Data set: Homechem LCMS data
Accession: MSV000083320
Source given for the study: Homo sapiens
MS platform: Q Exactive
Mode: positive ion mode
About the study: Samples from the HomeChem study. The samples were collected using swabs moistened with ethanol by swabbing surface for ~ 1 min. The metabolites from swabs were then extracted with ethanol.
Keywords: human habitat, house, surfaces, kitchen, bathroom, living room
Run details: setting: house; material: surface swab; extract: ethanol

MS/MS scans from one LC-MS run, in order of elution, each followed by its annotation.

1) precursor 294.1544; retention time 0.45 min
strong (>30%): 87.0442 [C4H7O2+] 115.0754 [C6H11O2+] 210.1125 [C11H16NO3+ loss of CH8O4] 230.1391 [C11H20NO4+ loss of CH2O2 + H2O] 258.1337 [C12H20NO5+ loss of 2 H2O] 276.1439 [C12H22NO6+ loss of H2O] 294.1566 [C12H24NO7+ precursor]
medium (5-30%): 86.0966 [C5H12N+] 88.0394 [C3H6NO2+] 97.0284 [C5H5O2+] 98.0600 [C5H8NO+] 99.0438 [C5H7O2+] 132.1018 [C6H14NO2+] 144.1020 [C7H14NO2+] 173.0122 191.0228 212.1279 [C11H18NO3+ loss of CH6O4] 214.9104 240.1234 [C12H18NO4+ loss of 3 H2O] 288.9907 289.0228
weak (<5%): 261.0310
Assignment: Likely formula C12H23NO7 ([M+H]+, ion C12H24NO7+). Likely class: Carboxylic acids and derivatives.

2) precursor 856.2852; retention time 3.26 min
strong (>30%): 151.0389 [C8H7O3+] 181.0494 [C9H9O4+]
medium (5-30%): 81.0336 [C5H5O+] 185.0806 [C9H13O4+] 199.0596 [C9H11O5+] 325.0914 [C15H17O8+]
weak (<5%): 84.9588 109.0277 155.0693 [C8H11O3+] 167.0557 169.0501 196.8952 343.1024 [C15H19O9+] 551.7919 616.1221 773.5795
Assignment: Likely formula C38H46O21 ([M+NH4]+, ion C38H50NO21+). Likely class: Tannins.
Candidates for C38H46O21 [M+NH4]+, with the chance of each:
- COc1cc(C(=O)OCC2OC(Oc3cc(OC)c(OC)c(OC)c3)C(O)C(O)C2O)ccc1OC1OC(COC(=O)c2cc(OC)c(O)c(OC)c2)C(O)C(O)C1O (in silico) (11%)
- not listed (89%)

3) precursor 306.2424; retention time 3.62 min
strong (>30%): 91.0542 [C7H7+] 306.2424 [C19H32NO2+ precursor]
medium (5-30%): 119.0856 [C9H11+] 214.1802 [C12H24NO2+ loss of C7H8]
weak (<5%): 99.0439 [C5H7O2+] 121.0650 [C8H9O+] 123.0807 [C8H11O+] 136.0839 275.7333 285.3578
Assignment: Ion formula C19H32NO2+; adduct and structure open.

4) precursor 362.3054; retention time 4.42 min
strong (>30%): 133.0646 [C9H9O+] 362.3052 [C23H40NO2+ precursor]
medium (5-30%): 91.0541 [C7H7+] 105.0699 [C8H9+] 107.0854 [C8H11+] 117.0697 [C9H9+] 119.0857 [C9H11+] 125.0959 [C8H13O+] 183.1740 [C12H23O+] 212.2370 [C14H30N+] 228.2316 [C14H30NO+]
weak (<5%): 81.0699 [C6H9+] 83.0856 [C6H11+] 93.0699 [C7H9+] 95.0494 [C6H7O+] 95.0856 [C7H11+] 97.0645 [C6H9O+] 97.1009 [C7H13+] 99.0803 [C6H11O+] 109.0648 [C7H9O+] 109.1014 [C8H13+] 110.1037 111.1167 [C8H15+] 121.1008 [C9H13+] 123.0798 [C8H11O+] 127.1118 [C8H15O+] 133.1010 [C10H13+] 135.0801 [C9H11O+] 148.1201 155.1065 [C9H15O2+] 178.1225 [C11H16NO+] 198.0893 209.1182 226.2181 270.2420 [C16H32NO2+ loss of C7H8] 344.2656
Assignment: Best ion formula, uncertain: C23H40NO2+.

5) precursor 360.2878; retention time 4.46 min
strong (>30%): 133.0647 [C9H9O+] 360.2899 [C23H38NO2+ precursor]
medium (5-30%): 105.0699 [C8H9+] 113.0959 [C7H13O+] 119.0854 [C9H11+] 183.1744 [C12H23O+] 226.2165 [C14H28NO+] 228.2320 [C14H30NO+]
weak (<5%): 81.0700 [C6H9+] 83.0488 85.1012 91.0543 [C7H7+] 93.0698 95.0490 95.0855 [C7H11+] 97.0649 99.0438 107.0853 109.1012 133.1004 137.0956 141.0907 153.0907 198.1879 224.0805 268.2281 342.2496
Assignment: Ion formula C23H38NO2+; adduct and structure open. Likely class: Organooxygen compounds.

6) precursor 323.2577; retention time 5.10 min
strong (>30%): 81.0700 [C6H9+] 93.0698 [C7H9+] 95.0855 [C7H11+] 99.0804 [C6H11O+] 107.0855 [C8H11+] 151.1118 [C10H15O+] 165.1273 [C11H17O+] 277.2164 [C18H29O2+ loss of C2H6O]
medium (5-30%): 79.0544 [C6H7+] 83.0856 [C6H11+] 85.1013 [C6H13+] 91.0541 [C7H7+] 95.0490 [C6H7O+] 97.0646 [C6H9O+] 97.1012 [C7H13+] 105.0697 [C8H9+] 109.0649 [C7H9O+] 109.1011 [C8H13+] 111.0806 [C7H11O+] 113.0960 119.0855 [C9H11+] 121.1011 [C9H13+] 123.0803 [C8H11O+] 125.0962 [C8H13O+] 133.1010 [C10H13+] 135.1167 [C10H15+] 145.1012 147.1168 [C11H15+] 149.0958 [C10H13O+] 149.1327 [C11H17+] 153.0907 [C9H13O2+] 161.1324 [C12H17+] 163.1118 [C11H15O+] 179.1433 [C12H19O+] 259.2054 [C18H27O+ loss of C2H8O2] 323.2580 [C20H35O3+ precursor]
Assignment: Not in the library, but it fragments like FA 18:2 ethyl ester offset by +13.9793 = +O -H2. Formula C20H34O3, [M+H]+. The formula is firmer than the structure.

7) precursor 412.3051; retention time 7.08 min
strong (>30%): 87.0441 [C4H7O2+] 89.0598 121.0648 [C8H9O+] 183.1015 [C10H15O3+]
medium (5-30%): 85.1013 [C6H13+] 93.0699 [C7H9+] 95.0490 [C6H7O+] 104.0706 165.0910 [C10H13O2+] 412.3098 [C23H42NO5+ precursor]
weak (<5%): 139.0753 158.0271 189.1244 207.1012 333.2416 [C21H33O3+ loss of C2H9NO2]
Assignment: Best ion formula, uncertain: C23H42NO5+. Likely class: Phenol ethers.
